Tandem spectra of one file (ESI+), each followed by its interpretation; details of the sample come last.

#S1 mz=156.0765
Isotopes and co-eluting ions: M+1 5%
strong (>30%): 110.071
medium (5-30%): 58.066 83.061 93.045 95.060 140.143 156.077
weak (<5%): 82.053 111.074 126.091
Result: [M+H]+, C6H9N3O2, NC(Cc1c[nH]cn1)C(=O)O, histidine [level 2]. RT 45 s. Collision energy 40.
Annotated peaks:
m/z 156.077 C6H10N3O2+ precursor
m/z 110.071 C5H8N3+ histidine immonium
m/z 95.060 C5H7N2+ (loss of CH3NO2)
m/z 93.045 C5H5N2+ (loss of CH5NO2)
m/z 83.061 C4H7N2+ (*Cc1c[nH]cn1)

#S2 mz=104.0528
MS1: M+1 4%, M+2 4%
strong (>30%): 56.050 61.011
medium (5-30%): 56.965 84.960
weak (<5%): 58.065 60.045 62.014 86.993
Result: The ion is C4H10NS+. May be an in-source fragment. (p = 1.00). RT 85 s. Collision energy 40.
Annotated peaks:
m/z 61.011 C2H5S+ (loss of C2H5N)
m/z 56.050 C3H6N+ (loss of CH4S)

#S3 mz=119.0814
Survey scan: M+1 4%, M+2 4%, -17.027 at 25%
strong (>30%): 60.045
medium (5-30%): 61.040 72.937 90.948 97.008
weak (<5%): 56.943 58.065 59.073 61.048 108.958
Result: The ion is C4H11N2O2+. (p = 0.90). RT 22 s. Collision energy 40.
Annotated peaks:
m/z 60.045 C2H6NO+ (loss of C2H5NO)

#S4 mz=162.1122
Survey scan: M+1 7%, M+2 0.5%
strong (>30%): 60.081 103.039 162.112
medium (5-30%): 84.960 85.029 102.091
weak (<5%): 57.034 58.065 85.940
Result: The ion is C7H16NO3+. (p = 1.00). RT 60 s. Collision energy 40.
Annotated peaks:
m/z 162.112 C7H16NO3+ precursor
m/z 103.039 C4H7O3+ (loss of C3H9N)
m/z 102.091 C5H12NO+ (loss of C2H4O2)
m/z 85.029 C4H5O2+ (loss of C3H11NO)
m/z 60.081 C3H10N+
m/z 57.034 C3H5O+

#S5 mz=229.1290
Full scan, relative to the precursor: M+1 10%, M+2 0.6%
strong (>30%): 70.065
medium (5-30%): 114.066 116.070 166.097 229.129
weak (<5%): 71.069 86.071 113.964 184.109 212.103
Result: Tentative: N(delta)-(5-Methyl-4-oxo-2-imidazolin-2-yl)ornithine (C9H16N4O3, [M+H]+), NC(CCCNC1=NC(C)C(=O)N1)C(=O)O, or a close isomer. The spectrum does not separate it from Cc1[nH]c(NCCCC(N)C(=O)O)nc1O. RT 64 s. Collision energy 40.
Annotated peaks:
m/z 229.129 C9H17N4O3+ precursor
m/z 212.103 C9H14N3O3+ (loss of NH3)
m/z 184.109 C8H14N3O2+ (loss of CH3NO)
m/z 166.097 C8H12N3O+ (loss of CH5NO2)
m/z 116.070 C5H10NO2+
m/z 114.066 C4H8N3O+
m/z 86.071 C3H8N3+
m/z 70.065 C4H8N+

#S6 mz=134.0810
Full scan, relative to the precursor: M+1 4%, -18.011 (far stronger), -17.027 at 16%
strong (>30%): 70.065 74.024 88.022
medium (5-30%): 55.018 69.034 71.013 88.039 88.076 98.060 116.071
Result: Ion C5H12NO3+, likely [M+H]+ of C5H11NO3; structure open. Class: Carboxylic acids and derivatives. (p = 0.99). RT 51 s. Collision energy 40.
Annotated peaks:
m/z 116.071 C5H10NO2+ (loss of H2O)
m/z 98.060 C5H8NO+ (loss of 2 H2O)
m/z 88.076 C4H10NO+ (loss of CH2O2)
m/z 88.039 C3H6NO2+ (loss of C2H6O)
m/z 74.024 C2H4NO2+ (loss of C3H8O)
m/z 71.013 C3H3O2+ (loss of C2H9NO)
m/z 70.065 C4H8N+ (loss of CH2O2 + H2O)
m/z 69.034 C4H5O+ (loss of CH7NO2)
m/z 55.018 C3H3O+ (loss of C2H9NO2)
Ranked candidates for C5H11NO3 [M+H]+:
2-amino-4-hydroxypentanoic acid, CC(O)CC(N)C(=O)O 0.49
CCC(O)C(N)C(=O)O 0.05
other 0.46

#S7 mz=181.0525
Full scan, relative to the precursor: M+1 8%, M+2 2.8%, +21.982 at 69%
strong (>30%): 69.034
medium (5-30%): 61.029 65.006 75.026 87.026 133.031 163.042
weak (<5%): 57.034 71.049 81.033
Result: Ion C6H13O4S+, likely [M+H]+ of C6H12O4S; structure open. (p = 0.85). RT 67 s. Collision energy 40.
Annotated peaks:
m/z 163.042 C6H11O3S+ (loss of H2O)
m/z 133.031 C5H9O2S+ (loss of CH4O2)
m/z 87.026 C4H7S+ (loss of C2H6O4)
m/z 81.033 C5H5O+
m/z 75.026 C3H7S+
m/z 71.049 C4H7O+
m/z 69.034 C4H5O+
m/z 65.006 CH5OS+
m/z 61.029 C2H5O2+
m/z 57.034 C3H5O+
Ranked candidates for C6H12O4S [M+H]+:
C[S+]([O-])C=CC(O)C(O)CO (in silico) 0.07
5-(hydroxymethyl)-3-methylsulfanyloxolane-2,4-diol, CSC1C(O)OC(CO)C1O 0.04
2-(hydroxymethyl)-4-methylsulfanyloxolane-3,4-diol, CSC1(O)COC(CO)C1O 0.03
other 0.86

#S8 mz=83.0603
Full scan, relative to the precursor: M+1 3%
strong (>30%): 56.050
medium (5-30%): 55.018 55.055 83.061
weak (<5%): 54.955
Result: The ion is C4H7N2+. May be an in-source fragment. (p = 1.00). RT 43 s. Collision energy 40.
Annotated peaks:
m/z 83.061 C4H7N2+ precursor
m/z 56.050 C3H6N+ (loss of HCN)

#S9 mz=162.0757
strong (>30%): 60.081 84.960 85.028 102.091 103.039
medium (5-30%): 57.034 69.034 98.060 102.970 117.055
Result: The ion is C6H12NO4+. (p = 1.00). RT 55 s. Collision energy 40.
Annotated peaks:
m/z 117.055 C5H9O3+ (loss of CH3NO)
m/z 103.039 C4H7O3+ (loss of C2H5NO)
m/z 98.060 C5H8NO+ (loss of CH2O2 + H2O)
m/z 85.028 C4H5O2+ (loss of C2H7NO2)
m/z 69.034 C4H5O+ (loss of C2H7NO3)
m/z 60.081 C3H10N+
m/z 57.034 C3H5O+
Ranked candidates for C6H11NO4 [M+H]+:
3-aminoadipic acid, NC(CCC(=O)O)CC(=O)O 0.05
Aminoadipate, NC(CCCC(=O)O)C(=O)O 0.04
6-amino-4-hydroxy-6-oxohexanoic acid, NC(=O)CC(O)CCC(=O)O 0.04
other 0.87

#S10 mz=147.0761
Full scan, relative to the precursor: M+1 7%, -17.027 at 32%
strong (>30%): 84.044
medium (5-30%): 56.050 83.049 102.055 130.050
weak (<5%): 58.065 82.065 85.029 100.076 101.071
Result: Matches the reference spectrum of Glutamine. Formula C5H10N2O3, ion [M+H]+, structure NC(=O)CCC(N)C(=O)O. RT 48 s. Collision energy 40.
Annotated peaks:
m/z 130.050 C5H8NO3+ (loss of NH3)
m/z 102.055 C4H8NO2+ (loss of CH3NO)
m/z 101.071 C4H9N2O+ (loss of CH2O2)
m/z 85.029 C4H5O2+ (loss of CH6N2O)
m/z 84.044 C4H6NO+ (loss of CH5NO2)
m/z 56.050 C3H6N+ (loss of C2H5NO3)

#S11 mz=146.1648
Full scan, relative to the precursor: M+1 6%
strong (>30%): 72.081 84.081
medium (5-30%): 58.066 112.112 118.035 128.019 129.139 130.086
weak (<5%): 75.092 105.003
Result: [M+H]+, C7H19N3, NCCCCNCCCN, spermidine [level 2]. RT 38 s. Collision energy 40.
Annotated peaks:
m/z 129.139 C7H17N2+ (loss of NH3)
m/z 75.092 C3H11N2+ (loss of C4H9N)
m/z 72.081 C4H10N+ (*CCCCN)
m/z 58.066 C3H8N+ (loss of C4H12N2)

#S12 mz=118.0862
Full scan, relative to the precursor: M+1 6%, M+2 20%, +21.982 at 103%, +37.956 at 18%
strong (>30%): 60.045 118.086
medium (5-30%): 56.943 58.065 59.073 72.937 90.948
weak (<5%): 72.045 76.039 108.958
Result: The ion is C5H12NO2+. (p = 0.98). RT 22 s. Collision energy 40.
Annotated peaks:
m/z 118.086 C5H12NO2+ precursor
m/z 60.045 C2H6NO+ (loss of C3H6O)
m/z 58.065 C3H8N+ (loss of C2H4O2)

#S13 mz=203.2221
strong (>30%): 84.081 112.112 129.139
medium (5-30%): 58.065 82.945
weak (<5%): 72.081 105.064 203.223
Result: [M+H]+ of Spermine (C10H26N4); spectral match. NCCCNCCCCNCCCN. RT 41 s. Collision energy 40.
Annotated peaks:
m/z 203.223 C10H27N4+ precursor
m/z 129.139 C7H17N2+ (*CCCCNCCCN)
m/z 84.081 C5H10N+
m/z 72.081 C4H10N+
m/z 58.065 C3H8N+

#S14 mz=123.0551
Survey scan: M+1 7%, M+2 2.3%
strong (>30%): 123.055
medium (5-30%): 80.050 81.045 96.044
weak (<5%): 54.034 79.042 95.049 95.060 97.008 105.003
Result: The ion is C6H7N2O+. (p = 1.00). RT 95 s. Collision energy 40.
Annotated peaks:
m/z 123.055 C6H7N2O+ precursor
m/z 96.044 C5H6NO+ (loss of HCN)
m/z 95.060 C5H7N2+ (loss of CO)
m/z 81.045 C4H5N2+ (loss of C2H2O)
m/z 80.050 C5H6N+ (loss of HNCO)

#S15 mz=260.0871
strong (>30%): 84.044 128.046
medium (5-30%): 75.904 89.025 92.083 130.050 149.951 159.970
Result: The ion is C9H14N3O6+. Class: Carboxylic acids and derivatives. (p = 1.00). RT 106 s. Collision energy 40.
Annotated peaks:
m/z 128.046 C4H6N3O2+
m/z 84.044 C4H6NO+

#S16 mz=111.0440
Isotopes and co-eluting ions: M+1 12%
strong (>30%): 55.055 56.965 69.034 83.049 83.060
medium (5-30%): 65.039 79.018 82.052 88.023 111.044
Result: The ion is C6H7O2+. (p = 0.98). RT 50 s. Collision energy 40.
Annotated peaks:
m/z 111.044 C6H7O2+ precursor
m/z 83.049 C5H7O+ (loss of CO)
m/z 79.018 C5H3O+ (loss of CH4O)
m/z 69.034 C4H5O+ (loss of C2H2O)
m/z 65.039 C5H5+ (loss of CH2O2)
m/z 55.055 C4H7+ (loss of C2O2)
Ranked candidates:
4-hydroxy-3-methoxycyclopent-2-en-1-one, COC1=CC(=O)CC1O as [M+H-H2O]+ 0.20
Hydroquinone, Oc1ccc(O)cc1 as [M+H]+ 0.07
other 0.73

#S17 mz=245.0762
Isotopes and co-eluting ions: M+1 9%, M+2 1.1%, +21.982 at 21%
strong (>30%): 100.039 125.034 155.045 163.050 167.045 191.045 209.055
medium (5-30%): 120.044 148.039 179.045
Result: Level 3: C9H12N2O6 | [M+H]+ | Pseudouridine or isomer | OCC1OC(c2cnc(O)nc2O)C(O)C1O. Class: Nucleosides, nucleotides, and analogues > Nucleoside and nucleotide analogues. RT 88 s. Collision energy 40.
Annotated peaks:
m/z 209.055 C9H9N2O4+ (loss of 2 H2O)
m/z 191.045 C9H7N2O3+ (loss of 3 H2O)
m/z 179.045 C8H7N2O3+ (loss of CH6O3)
m/z 167.045 C7H7N2O3+ (loss of C2H6O3)
m/z 163.050 C8H7N2O2+ (loss of CH6O4)
m/z 155.045 C6H7N2O3+ (loss of C3H6O3)
m/z 148.039 C8H6NO2+ (loss of CH7NO4)
m/z 125.034 C5H5N2O2+
m/z 120.044 C7H6NO+
m/z 100.039 C4H6NO2+

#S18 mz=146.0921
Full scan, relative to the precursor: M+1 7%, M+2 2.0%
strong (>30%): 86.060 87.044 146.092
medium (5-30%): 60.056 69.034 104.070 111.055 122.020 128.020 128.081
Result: Neutral formula C5H11N3O2 ([M+H]+); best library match 4-guanidinobutanoic acid, SMILES N(CCCC(=O)O)C(=N)N. Compound class: Organic acids and derivatives / Carboxylic acids and derivatives. RT 97 s. Collision energy 40.
Annotated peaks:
m/z 146.092 C5H12N3O2+ precursor
m/z 128.081 C5H10N3O+ (loss of H2O)
m/z 111.055 C5H7N2O+ (loss of H2O + NH3)
m/z 104.070 C4H10NO2+ (loss of CH2N2)
m/z 87.044 C4H7O2+ (*CCCC(=O)O)
m/z 86.060 C4H8NO+ (loss of CH4N2O)
m/z 69.034 C4H5O+ (loss of CH7N3O)

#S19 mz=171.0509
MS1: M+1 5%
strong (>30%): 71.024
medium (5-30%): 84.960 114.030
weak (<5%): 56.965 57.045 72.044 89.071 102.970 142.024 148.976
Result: Ion C5H7N4O3+, likely [M+H]+ of C5H6N4O3; structure open. (p = 0.86). RT 56 s. Collision energy 40.
Annotated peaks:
m/z 114.030 C3H4N3O2+ (loss of C2H3NO)
m/z 72.044 C3H6NO+ (loss of C2HN3O2)
m/z 71.024 C2H3N2O+

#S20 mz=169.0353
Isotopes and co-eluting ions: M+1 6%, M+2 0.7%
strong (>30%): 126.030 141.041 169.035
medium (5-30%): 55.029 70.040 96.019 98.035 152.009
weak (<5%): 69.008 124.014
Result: [M+H]+ of Uric acid (C5H4N4O3); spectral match. O=c1[nH]c2[nH]c(=O)[nH]c(=O)c2[nH]1. RT 110 s. Collision energy 40.
Annotated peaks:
m/z 169.035 C5H5N4O3+ precursor
m/z 141.041 C4H5N4O2+ (loss of CO)
m/z 126.030 C4H4N3O2+ (loss of HNCO)
m/z 124.014 C4H2N3O2+ (loss of CH3NO)
m/z 98.035 C3H4N3O+ (loss of C2HNO2)
m/z 96.019 C3H2N3O+ (loss of C2H3NO2)
m/z 69.008 C2HN2O+
m/z 55.029 C2H3N2+

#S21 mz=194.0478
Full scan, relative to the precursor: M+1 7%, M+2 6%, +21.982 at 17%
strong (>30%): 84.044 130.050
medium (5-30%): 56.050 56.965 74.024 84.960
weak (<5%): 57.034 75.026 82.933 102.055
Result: Ion C6H12NO4S+, likely [M+H]+ of C6H11NO4S; structure open. Class: Carboxylic acids and derivatives. (p = 0.96). RT 79 s. Collision energy 40.
Annotated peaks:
m/z 130.050 C5H8NO3+ (loss of CH4OS)
m/z 102.055 C4H8NO2+ (loss of C2H4O2S)
m/z 84.044 C4H6NO+
m/z 74.024 C2H4NO2+
m/z 56.050 C3H6N+

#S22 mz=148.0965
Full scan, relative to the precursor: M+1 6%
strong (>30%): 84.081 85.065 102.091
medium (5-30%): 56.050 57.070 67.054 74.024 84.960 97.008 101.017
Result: The ion is C6H14NO3+. Class: Carboxylic acids and derivatives. (p = 1.00). RT 54 s. Collision energy 40.
Annotated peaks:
m/z 102.091 C5H12NO+ (loss of CH2O2)
m/z 85.065 C5H9O+ (loss of CH5NO2)
m/z 84.081 C5H10N+ (loss of CH2O2 + H2O)
m/z 74.024 C2H4NO2+ (loss of C4H10O)
m/z 67.054 C5H7+ (loss of CH7NO3)
m/z 57.070 C4H9+ (loss of C2H5NO3)
m/z 56.050 C3H6N+ (loss of C3H8O3)

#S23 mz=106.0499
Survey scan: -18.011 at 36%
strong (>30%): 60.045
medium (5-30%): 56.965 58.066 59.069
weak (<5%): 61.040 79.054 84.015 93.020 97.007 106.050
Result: The ion is C3H8NO3+. (p = 1.00). RT 48 s. Collision energy 40.
Annotated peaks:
m/z 106.050 C3H8NO3+ precursor
m/z 60.045 C2H6NO+ (loss of CH2O2)
Ranked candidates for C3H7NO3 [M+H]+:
SERINE, NC(CO)C(=O)O 0.10
other 0.90

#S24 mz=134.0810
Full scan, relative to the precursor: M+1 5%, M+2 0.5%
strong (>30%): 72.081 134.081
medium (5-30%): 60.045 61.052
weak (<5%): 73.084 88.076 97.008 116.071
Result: Ion C5H12NO3+, likely [M+H]+ of C5H11NO3; structure open. (p = 0.87). RT 89 s. Collision energy 40.
Annotated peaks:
m/z 134.081 C5H12NO3+ precursor
m/z 88.076 C4H10NO+ (loss of CH2O2)
m/z 72.081 C4H10N+ (loss of CH2O3)
m/z 60.045 C2H6NO+ (loss of C3H6O2)

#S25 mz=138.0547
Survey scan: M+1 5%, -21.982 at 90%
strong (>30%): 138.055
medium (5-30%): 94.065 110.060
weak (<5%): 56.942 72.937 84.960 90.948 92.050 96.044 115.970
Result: The ion is C7H8NO2+. Class: Pyridines and derivatives. (p = 1.00). RT 57 s. Collision energy 40.
Annotated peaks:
m/z 138.055 C7H8NO2+ precursor
m/z 110.060 C6H8NO+ (loss of CO)
m/z 96.044 C5H6NO+ (loss of C2H2O)
m/z 94.065 C6H8N+ (loss of CO2)
m/z 92.050 C6H6N+ (loss of CH2O2)

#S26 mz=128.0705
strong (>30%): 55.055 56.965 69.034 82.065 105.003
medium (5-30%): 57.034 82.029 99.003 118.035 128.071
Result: The ion is C6H10NO2+. (p = 0.97). RT 64 s. Collision energy 40.
Annotated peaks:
m/z 128.071 C6H10NO2+ precursor
m/z 82.065 C5H8N+ (loss of CH2O2)
m/z 82.029 C4H4NO+ (loss of C2H6O)
m/z 69.034 C4H5O+ (loss of C2H5NO)
m/z 57.034 C3H5O+ (loss of C3H5NO)
m/z 55.055 C4H7+ (loss of C2H3NO2)

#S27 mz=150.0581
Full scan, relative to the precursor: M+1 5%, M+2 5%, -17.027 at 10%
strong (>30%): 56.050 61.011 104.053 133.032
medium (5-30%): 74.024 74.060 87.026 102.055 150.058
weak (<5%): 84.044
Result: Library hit: Methionine; C5H11NO2S; [M+H]+; CSCCC(N)C(=O)O. Compound class: Organic acids and derivatives / Carboxylic acids and derivatives. RT 86 s. Collision energy 40.
Annotated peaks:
m/z 150.058 C5H12NO2S+ precursor
m/z 133.032 C5H9O2S+ (loss of NH3)
m/z 104.053 C4H10NS+ (loss of CH2O2)
m/z 102.055 C4H8NO2+ (loss of CH4S)
m/z 87.026 C4H7S+ (loss of CH5NO2)
m/z 84.044 C4H6NO+ (loss of CH6OS)
m/z 74.060 C3H8NO+ (loss of C2H4OS)
m/z 74.024 C2H4NO2+ (loss of C3H8S)
m/z 61.011 C2H5S+ (loss of C3H7NO2)
m/z 56.050 C3H6N+ (loss of C2H6O2S)

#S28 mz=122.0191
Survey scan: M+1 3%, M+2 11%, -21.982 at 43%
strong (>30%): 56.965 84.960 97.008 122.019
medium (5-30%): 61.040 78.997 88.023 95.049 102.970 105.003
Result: Unassigned. RT 86 s. Collision energy 40.

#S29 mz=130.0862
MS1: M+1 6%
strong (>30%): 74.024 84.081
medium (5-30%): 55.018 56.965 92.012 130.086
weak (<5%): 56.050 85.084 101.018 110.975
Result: The ion is C6H12NO2+. Class: Carboxylic acids and derivatives. (p = 0.99). RT 73 s. Collision energy 40.
Annotated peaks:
m/z 130.086 C6H12NO2+ precursor
m/z 84.081 C5H10N+ (loss of CH2O2)
m/z 74.024 C2H4NO2+ (loss of C4H8)
m/z 56.050 C3H6N+ (loss of C3H6O2)
m/z 55.018 C3H3O+ (loss of C3H9NO)

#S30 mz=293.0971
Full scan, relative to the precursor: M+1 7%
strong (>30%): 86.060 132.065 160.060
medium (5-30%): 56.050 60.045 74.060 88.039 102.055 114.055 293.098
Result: [M+H]+ of EDTA (C10H16N2O8); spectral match. O=C(O)CN(CCN(CC(=O)O)CC(=O)O)CC(=O)O. RT 61 s. Collision energy 40.
Annotated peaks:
m/z 293.098 C10H17N2O8+ precursor
m/z 160.060 C6H10NO4+ (*CCN(CC(=O)O)CC(=O)O)
m/z 132.065 C5H10NO3+
m/z 114.055 C5H8NO2+
m/z 102.055 C4H8NO2+
m/z 88.039 C3H6NO2+
m/z 86.060 C4H8NO+
m/z 74.060 C3H8NO+
m/z 60.045 C2H6NO+
m/z 56.050 C3H6N+

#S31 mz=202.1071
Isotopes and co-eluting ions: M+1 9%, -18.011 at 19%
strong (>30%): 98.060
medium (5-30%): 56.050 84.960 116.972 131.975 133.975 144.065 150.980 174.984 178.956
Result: The ion is C9H16NO4+. Class: Carboxylic acids and derivatives. (p = 0.99). RT 90 s. Collision energy 40.
Annotated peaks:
m/z 144.065 C6H10NO3+ (loss of C3H6O)
m/z 98.060 C5H8NO+
m/z 56.050 C3H6N+

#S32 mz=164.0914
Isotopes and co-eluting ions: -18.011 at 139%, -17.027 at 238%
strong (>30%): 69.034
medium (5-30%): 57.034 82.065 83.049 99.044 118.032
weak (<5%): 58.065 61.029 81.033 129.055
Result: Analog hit: Arabino-2-deoxyhexose | OCC1OC(O)CC(O)C1O | [M+H]+ | delta -0.9840 | +HN -O. Ion C6H14NO4+, neutral C6H13NO4. Probably O replaced by NH (such as acid to amide); the site is not known. The link is tentative. RT 49 s. Collision energy 40.
Annotated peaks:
m/z 129.055 C6H9O3+ (loss of H2O + NH3)
m/z 99.044 C5H7O2+ (loss of CH7NO2)
m/z 83.049 C5H7O+ (loss of CH7NO3)
m/z 82.065 C5H8N+ (loss of CH6O4)
m/z 81.033 C5H5O+ (loss of CH9NO3)
m/z 69.034 C4H5O+ (loss of C2H9NO3)
m/z 61.029 C2H5O2+
m/z 58.065 C3H8N+
m/z 57.034 C3H5O+

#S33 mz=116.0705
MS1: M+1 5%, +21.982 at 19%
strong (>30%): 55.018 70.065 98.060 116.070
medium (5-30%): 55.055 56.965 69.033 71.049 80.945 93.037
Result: The ion is C5H10NO2+. (p = 1.00). RT 81 s. Collision energy 40.
Annotated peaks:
m/z 116.070 C5H10NO2+ precursor
m/z 98.060 C5H8NO+ (loss of H2O)
m/z 71.049 C4H7O+ (loss of CH3NO)
m/z 70.065 C4H8N+ (loss of CH2O2)
m/z 69.033 C4H5O+ (loss of CH5NO)
m/z 55.055 C4H7+ (loss of CH3NO2)
m/z 55.018 C3H3O+ (loss of C2H7NO)

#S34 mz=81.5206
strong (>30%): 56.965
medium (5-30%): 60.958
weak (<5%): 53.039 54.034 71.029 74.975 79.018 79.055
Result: Unassigned. RT 69 s. Collision energy 40.

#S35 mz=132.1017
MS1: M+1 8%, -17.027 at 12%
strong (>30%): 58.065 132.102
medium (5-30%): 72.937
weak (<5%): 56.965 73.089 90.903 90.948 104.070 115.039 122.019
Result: The ion is C6H14NO2+. Class: Carboxylic acids and derivatives. (p = 0.99). RT 60 s. Collision energy 40.
Annotated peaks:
m/z 132.102 C6H14NO2+ precursor
m/z 104.070 C4H10NO2+ (loss of C2H4)
m/z 58.065 C3H8N+ (loss of C3H6O2)
Ranked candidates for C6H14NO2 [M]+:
carboxymethyl-ethyl-dimethylazanium, CC[N+](C)(C)CC(=O)O 0.06
(2-methoxy-2-oxoethyl)-trimethylazanium, COC(=O)C[N+](C)(C)C 0.04
other 0.90

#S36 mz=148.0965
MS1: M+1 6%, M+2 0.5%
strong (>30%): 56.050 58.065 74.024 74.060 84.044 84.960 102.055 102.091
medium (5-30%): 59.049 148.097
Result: The ion is C6H14NO3+. Class: Carboxylic acids and derivatives. (p = 1.00). RT 108 s. Collision energy 40.
Annotated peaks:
m/z 148.097 C6H14NO3+ precursor
m/z 102.091 C5H12NO+ (loss of CH2O2)
m/z 102.055 C4H8NO2+ (loss of C2H6O)
m/z 84.044 C4H6NO+ (loss of C2H8O2)
m/z 74.060 C3H8NO+ (loss of C3H6O2)
m/z 74.024 C2H4NO2+ (loss of C4H10O)
m/z 59.049 C3H7O+ (loss of C3H7NO2)
m/z 58.065 C3H8N+ (loss of C3H6O3)
m/z 56.050 C3H6N+ (loss of C3H8O3)

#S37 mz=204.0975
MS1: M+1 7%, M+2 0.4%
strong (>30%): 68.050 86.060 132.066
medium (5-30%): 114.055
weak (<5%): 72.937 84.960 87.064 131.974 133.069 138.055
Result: The ion is C7H14N3O4+. Class: Carboxylic acids and derivatives. (p = 0.97). RT 112 s. Collision energy 40.
Annotated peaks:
m/z 132.066 C5H10NO3+ (loss of C2H4N2O)
m/z 114.055 C5H8NO2+ (loss of C2H6N2O2)
m/z 86.060 C4H8NO+
m/z 68.050 C4H6N+

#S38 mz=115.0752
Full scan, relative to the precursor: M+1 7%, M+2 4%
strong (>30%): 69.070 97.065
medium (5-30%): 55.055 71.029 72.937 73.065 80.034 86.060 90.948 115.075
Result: Ion C6H11O2+, likely [M+H]+ of C6H10O2; structure open. (p = 0.99). RT 7 s. Collision energy 40.
Annotated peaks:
m/z 115.075 C6H11O2+ precursor
m/z 97.065 C6H9O+ (loss of H2O)
m/z 73.065 C4H9O+ (loss of C2H2O)
m/z 69.070 C5H9+ (loss of CH2O2)
m/z 55.055 C4H7+ (loss of C2H4O2)
Ranked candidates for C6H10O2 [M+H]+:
5-Hexanolide, CC1CCCC(=O)O1 0.08
Caprolactone, O=C1CCCCCO1 0.07
other 0.85

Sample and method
Species: Canis lupus familiaris
Mass spectrometer: Thermo Q Exactive Orbitrap
Material: serum
Run details: chromatography: Reversed phase; ACE Excel 2 C18-PFP (100 x 2.1mm, 2um)
Dataset: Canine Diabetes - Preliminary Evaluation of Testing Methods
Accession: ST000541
